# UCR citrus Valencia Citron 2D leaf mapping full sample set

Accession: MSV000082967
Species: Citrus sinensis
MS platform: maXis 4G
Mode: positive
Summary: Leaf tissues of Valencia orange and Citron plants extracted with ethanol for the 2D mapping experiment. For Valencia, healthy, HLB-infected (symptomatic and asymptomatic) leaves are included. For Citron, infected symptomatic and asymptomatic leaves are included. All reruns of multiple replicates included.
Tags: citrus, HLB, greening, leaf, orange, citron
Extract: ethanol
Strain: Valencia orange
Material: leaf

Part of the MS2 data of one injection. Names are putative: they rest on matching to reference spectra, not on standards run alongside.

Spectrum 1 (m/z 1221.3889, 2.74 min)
mid: m/z 301.069 [C16H13O6+],609.180,304.089,612.201,450.146,431.131 [C22H23O9+],345.095 [C18H17O7+],177.053 [C10H9O3+],413.122 [C22H21O8+],153.016
high: m/z 611.196,449.143 [C22H25O10+],465.138 [C22H25O11+]
top: m/z 303.085 [C16H15O6+]
ID: Ion formula C56H69O30+; adduct and structure open. Estimated probability 1.00.
Chance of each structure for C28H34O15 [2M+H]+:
- Hesperidin, COc1ccc(C2CC(=O)c3c(O)cc(OC4OC(COC5OC(C)C(O)C(O)C5O)C(O)C(O)C4O)cc3O2)cc1O: 0.30
- Neohesperidin, COc1ccc(C2CC(=O)c3c(O)cc(OC4OC(CO)C(O)C(O)C4OC4OC(C)C(O)C(O)C4O)cc3O2)cc1O: 0.15
- Clematin, COc1cc(C2CC(=O)c3c(O)cc(OC4OC(COC5OC(C)C(O)C(O)C5O)C(O)C(O)C4O)cc3O2)ccc1O: 0.04
- none of these: 0.51

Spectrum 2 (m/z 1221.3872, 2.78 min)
mid: m/z 609.182,463.125,431.134 [C22H23O9+],345.095 [C18H17O7+],129.052,177.055 [C10H9O3+],413.121 [C22H21O8+],263.053 [C13H11O6+]
high: m/z 301.070 [C16H13O6+],449.143 [C22H25O10+],465.137 [C22H25O11+],304.087,611.196
top: m/z 303.085 [C16H15O6+]
ID: Ion formula C56H69O30+; adduct and structure open. Likely class: Flavonoids. Estimated probability 1.00.
Chance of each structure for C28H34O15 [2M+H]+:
- Hesperidin, COc1ccc(C2CC(=O)c3c(O)cc(OC4OC(COC5OC(C)C(O)C(O)C5O)C(O)C(O)C4O)cc3O2)cc1O: 0.30
- Neohesperidin, COc1ccc(C2CC(=O)c3c(O)cc(OC4OC(CO)C(O)C(O)C4OC4OC(C)C(O)C(O)C4O)cc3O2)cc1O: 0.15
- Clematin, COc1cc(C2CC(=O)c3c(O)cc(OC4OC(COC5OC(C)C(O)C(O)C5O)C(O)C(O)C4O)cc3O2)ccc1O: 0.04
- none of these: 0.51

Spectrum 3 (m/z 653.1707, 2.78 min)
low: m/z 289.037,135.036,153.041,307.109 [C23H15O+],331.047 [C16H11O8+]
mid: m/z 333.054,127.038 [C6H7O3+],349.082,85.026
high: m/z 348.079,332.053
top: m/z 347.074 [C17H15O8+]
ID: Likely formula C29H32O17 ([M+H]+, ion C29H33O17+). Estimated probability 0.94.
Chance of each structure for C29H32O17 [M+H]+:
- COc1cc(-c2oc3c(OC)c(O)cc(O)c3c(=O)c2OC2OC(COC(=O)CC(C)(O)CC(=O)O)C(O)C(O)C2O)ccc1O: 0.29
- COc1cc(-c2oc3cc(O)c(OC)c(O)c3c(=O)c2OC2OC(COC(=O)CC(C)(O)CC(=O)O)C(O)C(O)C2O)ccc1O (in silico): 0.07
- none of these: 0.64

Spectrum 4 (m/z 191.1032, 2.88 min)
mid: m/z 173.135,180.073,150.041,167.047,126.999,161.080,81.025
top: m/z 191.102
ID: No annotation.

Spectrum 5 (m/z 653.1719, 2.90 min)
mid: m/z 348.080,332.051,127.038 [C6H7O3+],145.047
top: m/z 347.076 [C17H15O8+]
ID: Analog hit: Spinacetin 3-gentiobioside | COc1cc(-c2oc3cc(O)c(OC)c(O)c3c(=O)c2OC2OC(COC3OC(CO)C(O)C(O)C3O)C(O)C(O)C2O)ccc1O | [M+H]+ | delta -18.0106 | -H2O. 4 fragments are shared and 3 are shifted. That gives C29H33O17+. Likely change: water lost: an anhydro form, or an in-source dehydration ion of the same compound. The scaffold is a hypothesis.

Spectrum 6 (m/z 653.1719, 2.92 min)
mid: m/z 348.078,332.051,145.048 [C6H9O4+],127.037 [C6H7O3+]
top: m/z 347.075 [C17H15O8+]
ID: Ion formula C29H33O17+; adduct and structure open. Estimated probability 1.00.

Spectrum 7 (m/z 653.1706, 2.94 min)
low: m/z 99.042,271.081 [C12H15O7+],223.130
mid: m/z 127.039 [C6H7O3+],103.036,349.086 [C24H13O3+]
high: m/z 332.052,348.077
top: m/z 347.075 [C17H15O8+]
ID: Ion formula C29H33O17+; adduct and structure open. Estimated probability 1.00.

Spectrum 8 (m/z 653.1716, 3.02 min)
low: m/z 103.038,331.046 [C16H11O8+],81.031,85.027 [C4H5O2+]
mid: m/z 348.080,332.051,127.039 [C6H7O3+],145.048 [C6H9O4+]
top: m/z 347.076 [C17H15O8+]
ID: Level 3: related to the [M+H]+ ion of Spinacetin 3-gentiobioside, COc1cc(-c2oc3cc(O)c(OC)c(O)c3c(=O)c2OC2OC(COC3OC(CO)C(O)C(O)C3O)C(O)C(O)C2O)ccc1O, with -H2O (-18.0106 Da). 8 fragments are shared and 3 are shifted. Ion formula C29H33O17+. The formula is firmer than the structure.

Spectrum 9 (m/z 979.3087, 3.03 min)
mid: m/z 147.044 [C9H7O2+],370.121,119.045,304.085,303.079,177.055 [C10H9O3+],208.067,346.102,351.112 [C10H23O13+],120.050,176.042
high: m/z 175.036,369.117 [C17H21O9+]
top: m/z 207.064 [C11H11O4+]
ID: Likely formula C45H54O24 ([M+H]+, ion C45H55O24+). Estimated probability 0.92.

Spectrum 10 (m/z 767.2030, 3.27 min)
low: m/z 99.044 [C5H7O2+],253.071 [C12H13O6+],289.094,307.097 [C19H15O4+]
mid: m/z 271.081 [C12H15O7+],318.068,145.048 [C6H9O4+],187.058,85.026,103.037,97.025
high: m/z 127.036
top: m/z 317.066 [C16H13O7+]
ID: Ion formula C34H39O20+; adduct and structure open. Estimated probability 0.98.

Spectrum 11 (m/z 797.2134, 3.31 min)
low: m/z 333.059 [C16H13O8+],109.025,97.026
mid: m/z 145.047,348.076,85.026,271.080 [C12H15O7+],307.102 [C12H19O9+],187.058,289.092 [C12H17O8+]
high: m/z 332.052,127.037
top: m/z 347.076 [C17H15O8+]
ID: Ion formula C35H41O21+; adduct and structure open. Estimated probability 0.99.

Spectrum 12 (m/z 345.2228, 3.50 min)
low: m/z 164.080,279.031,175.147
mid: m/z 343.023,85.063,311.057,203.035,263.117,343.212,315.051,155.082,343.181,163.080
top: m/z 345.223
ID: No annotation.

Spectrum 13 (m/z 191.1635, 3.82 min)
low: m/z 115.005
mid: m/z 117.090 [C6H13O2+ (loss of C4H10O)],173.153 [C10H21O2+ (loss of H2O)],191.161
top: m/z 115.111 [C7H15O+ (loss of C3H8O2)]
ID: Likely formula C10H22O3 ([M+H]+, ion C10H23O3+). Estimated probability 0.97.
Chance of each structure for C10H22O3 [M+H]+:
- 1-(1-butoxypropan-2-yloxy)propan-2-ol, CCCCOCC(C)OCC(C)O: 0.30
- none of these: 0.70

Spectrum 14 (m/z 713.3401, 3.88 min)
mid: m/z 284.139 [C16H18N3O2+],686.345,614.308 [C33H40N7O5+ (loss of C4H5NO2)],588.297,212.137,381.190,642.303 [C34H40N7O6+ (loss of C3H5NO)],126.052,500.260,125.071 [C6H9N2O+]
high: m/z 685.346 [C36H45N8O6+ (loss of CO)],159.090 [C10H11N2+],256.143 [C15H18N3O+]
top: m/z 713.341 [C37H45N8O7+ precursor]
ID: Likely formula C37H44N8O7 ([M+H]+, ion C37H45N8O7+). Likely class: Carboxylic acids and derivatives. Estimated probability 0.97.
Chance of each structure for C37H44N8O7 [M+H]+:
- CC1NC(=O)CNC(=O)CNC(=O)C(Cc2ccccc2)NC(=O)C(Cc2c[nH]c3ccccc23)NC(=O)C2CCCN2C(=O)C2CCCN2C1=O (in silico): 0.21
- none of these: 0.79

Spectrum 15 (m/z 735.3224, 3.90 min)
low: m/z 714.344,282.151,383.673,732.821,715.343,384.173,130.066 [C9H8N+],733.355,505.243,383.702
mid: m/z 376.149,707.325 [C36H44N8NaO6+ (loss of CO)],732.307
top: m/z 735.323 [C37H44N8NaO7+ precursor]
ID: Likely formula C37H44N8O7 ([M+Na]+, ion C37H44N8NaO7+). This ion alone may not settle the call. Estimated probability 0.93.

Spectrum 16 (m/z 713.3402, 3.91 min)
low: m/z 642.301 [C34H40N7O6+ (loss of C3H5NO)],528.260,177.138 [C11H17N2+],588.292,212.139 [C10H18N3O2+],167.116,353.205
mid: m/z 685.346 [C36H45N8O6+ (loss of CO)],159.090 [C10H11N2+],256.143 [C15H18N3O+],284.139 [C16H18N3O2+],381.191,686.351
top: m/z 713.340 [C37H45N8O7+ precursor]
ID: Likely formula C37H44N8O7 ([M+H]+, ion C37H45N8O7+). Estimated probability 0.96.
Chance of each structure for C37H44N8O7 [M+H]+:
- CC1NC(=O)CNC(=O)CNC(=O)C(Cc2ccccc2)NC(=O)C(Cc2c[nH]c3ccccc23)NC(=O)C2CCCN2C(=O)C2CCCN2C1=O (in silico): 0.21
- none of these: 0.79

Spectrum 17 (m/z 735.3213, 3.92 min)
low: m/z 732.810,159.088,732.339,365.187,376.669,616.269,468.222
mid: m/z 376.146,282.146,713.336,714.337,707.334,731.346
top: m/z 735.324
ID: Likely formula C37H44N8O7 ([M+Na]+, ion C37H44N8NaO7+). This ion alone may not settle the call. Estimated probability 0.92.

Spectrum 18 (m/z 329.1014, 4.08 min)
low: m/z 271.056,313.068 [C17H13O6+ (loss of CH4)],267.066 [C16H11O4+ (loss of C2H6O2)],240.077,327.186,297.036,316.062
mid: m/z 299.054 [C16H11O6+ (loss of C2H6)],314.080,283.059 [C16H11O5+ (loss of C2H6O)],296.068,268.070,285.076 [C16H13O5+ (loss of C2H4O)]
top: m/z 329.100 [C18H17O6+ precursor]
ID: Likely formula C18H16O6 ([M+H]+, ion C18H17O6+). Estimated probability 0.98.

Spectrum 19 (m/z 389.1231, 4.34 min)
mid: m/z 360.081,341.065 [C18H13O7+ (loss of C2H8O)],316.068,374.107,387.240,313.068 [C17H13O6+ (loss of C3H8O2)],331.078 [C17H15O7+ (loss of C3H6O)],163.072,359.030,254.057,359.117,161.065
top: m/z 389.123 [C20H21O8+ precursor],359.076 [C18H15O8+ (loss of C2H6)]
ID: Likely formula C20H20O8 ([M+H]+, ion C20H21O8+). Estimated probability 0.92.
Chance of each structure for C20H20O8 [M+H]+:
- UNII-8YB4C23QVN, COc1ccc(-c2cc(=O)c3c(OC)c(OC)c(O)c(OC)c3o2)cc1OC: 0.15
- 5-Demethylnobiletin, COc1ccc(-c2cc(=O)c3c(O)c(OC)c(OC)c(OC)c3o2)cc1OC: 0.04
- none of these: 0.81

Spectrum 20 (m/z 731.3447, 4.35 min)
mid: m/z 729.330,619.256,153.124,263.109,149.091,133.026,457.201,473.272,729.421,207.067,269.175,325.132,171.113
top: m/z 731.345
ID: No annotation.

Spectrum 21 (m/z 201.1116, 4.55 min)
low: m/z 158.961,182.120
mid: m/z 187.096 [C9H15O4+ (loss of CH2)],142.094,155.070 [C8H11O3+ (loss of C2H6O)],128.951,201.110 [C10H17O4+ precursor]
high: m/z 109.063 [C7H9O+ (loss of C3H8O3)],81.068
top: m/z 141.090 [C8H13O2+ (loss of C2H4O2)],169.085 [C9H13O3+ (loss of CH4O)]
ID: Likely formula C10H16O4 ([M+H]+, ion C10H17O4+). Estimated probability 0.97.
Chance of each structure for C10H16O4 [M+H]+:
- dimethyl cyclohexanedicarboxylate, COC(=O)C1CCC(C(=O)OC)CC1: 0.21
- dimethyl cyclohexane-1,1-dicarboxylate, COC(=O)C1(C(=O)OC)CCCCC1: 0.08
- dimethyl (1R,2R)-cyclohexane-1,2-dicarboxylate, COC(=O)C1CCCCC1C(=O)OC: 0.04
- dimethyl 3-methylcyclopentane-1,1-dicarboxylate, COC(=O)C1(C(=O)OC)CCC(C)C1: 0.04
- none of these: 0.63

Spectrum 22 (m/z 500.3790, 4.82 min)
mid: m/z 291.214,176.135,251.184 [C12H27O5+],309.227 [C15H33O6+],463.061,457.476,371.065,477.079
high: m/z 484.358,233.178
top: m/z 175.132 [C9H19O3+],483.352 [C24H51O9+ (loss of NH3)],117.090 [C6H13O2+],500.380 [C24H54NO9+ precursor]
ID: Ion formula C24H54NO9+; adduct and structure open. Estimated probability 0.98.

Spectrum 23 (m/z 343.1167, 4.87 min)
low: m/z 284.067,312.063,285.075 [C16H13O5+ (loss of C3H6O)]
mid: m/z 328.093,330.073,314.073
high: m/z 313.070 [C17H13O6+ (loss of C2H6)]
top: m/z 343.117 [C19H19O6+ precursor]
ID: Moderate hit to 6-Demethoxytangeretin, COc1ccc(-c2cc(=O)c3c(OC)cc(OC)c(OC)c3o2)cc1; C19H18O6 as [M+H]+. The formula is firmer than the structure.

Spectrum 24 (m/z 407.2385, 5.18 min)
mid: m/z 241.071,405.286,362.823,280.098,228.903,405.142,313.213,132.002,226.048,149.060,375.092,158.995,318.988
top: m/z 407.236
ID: No annotation.

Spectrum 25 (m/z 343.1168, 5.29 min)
low: m/z 328.093,297.074 [C17H13O5+ (loss of C2H6O)],327.085 [C18H15O6+ (loss of CH4)],285.074 [C16H13O5+ (loss of C3H6O)],282.087,314.073,310.081,309.074 [C18H13O5+ (loss of CH6O)],281.080 [C17H13O4+ (loss of C2H6O2)],311.088 [C18H15O5+ (loss of CH4O)],311.054
mid: m/z 313.069 [C17H13O6+ (loss of C2H6)],299.089 [C17H15O5+ (loss of C2H4O)]
top: m/z 343.117 [C19H19O6+ precursor]
ID: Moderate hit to Scutellarein tetramethyl ether, COc1ccc(-c2cc(=O)c3c(OC)c(OC)c(OC)cc3o2)cc1; C19H18O6 as [M+H]+. The formula is firmer than the structure. The isomer 7,3',4',5'-tetramethoxyflavone (COc1ccc2c(=O)cc(-c3cc(OC)c(OC)c(OC)c3)oc2c1) fits about as well.

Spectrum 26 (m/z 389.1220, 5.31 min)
low: m/z 374.104,341.060,328.090,357.090,359.081,285.075 [C16H13O5+],355.079 [C19H15O7+ (loss of CH6O)],329.095,342.064
mid: m/z 356.088,313.068 [C17H13O6+ (loss of C3H8O2)],332.086
high: m/z 331.081 [C17H15O7+ (loss of C3H6O)]
top: m/z 389.122 [C20H21O8+ precursor]
ID: Formula C20H20O8, ion [M+H]+. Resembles Artemetin (COc1ccc(-c2oc3cc(OC)c(OC)c(O)c3c(=O)c2OC)cc1OC) but not peak for peak; possibly an isomer.

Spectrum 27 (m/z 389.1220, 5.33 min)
low: m/z 332.082,359.076 [C18H15O8+ (loss of C2H6)],357.093,341.066 [C18H13O7+ (loss of C2H8O)],273.038,387.231,355.081 [C19H15O7+ (loss of CH6O)],373.094 [C19H17O8+ (loss of CH4)],314.070
mid: m/z 331.080 [C17H15O7+ (loss of C3H6O)],356.089,313.070 [C17H13O6+ (loss of C3H8O2)],374.102
top: m/z 389.122 [C20H21O8+ precursor]
ID: C20H20O8, [M+H]+: Artemetin or an isomer (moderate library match). COc1ccc(-c2oc3cc(OC)c(OC)c(O)c3c(=O)c2OC)cc1OC

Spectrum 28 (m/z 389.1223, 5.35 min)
low: m/z 374.101,313.069 [C17H13O6+ (loss of C3H8O2)],359.077 [C18H15O8+ (loss of C2H6)],328.094,332.083,341.064 [C18H13O7+ (loss of C2H8O)],373.090 [C19H17O8+ (loss of CH4)],387.233,357.088,355.085,283.058 [C16H11O5+]
mid: m/z 331.080 [C17H15O7+ (loss of C3H6O)],356.088
top: m/z 389.122 [C20H21O8+ precursor]
ID: [M+H]+ of C20H20O8. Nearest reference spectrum Artemetin, COc1ccc(-c2oc3cc(OC)c(OC)c(O)c3c(=O)c2OC)cc1OC; the fit is partial, so an isomer is as likely.

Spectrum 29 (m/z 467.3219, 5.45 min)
mid: m/z 465.260,462.222,117.091 [C6H13O2+],135.112,400.290,217.142 [C11H21O4+],115.074 [C6H11O2+],303.146,173.132 [C13H17+],385.199,394.667,353.182 [C15H29O9+]
high: m/z 159.102 [C8H15O3+]
top: m/z 101.058 [C5H9O2+]
ID: Ion formula C23H47O9+; adduct and structure open. Estimated probability 0.93.

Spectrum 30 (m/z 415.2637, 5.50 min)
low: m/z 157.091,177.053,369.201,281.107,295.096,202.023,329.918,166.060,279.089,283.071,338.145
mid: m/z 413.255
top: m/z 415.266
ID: No confident match or formula.
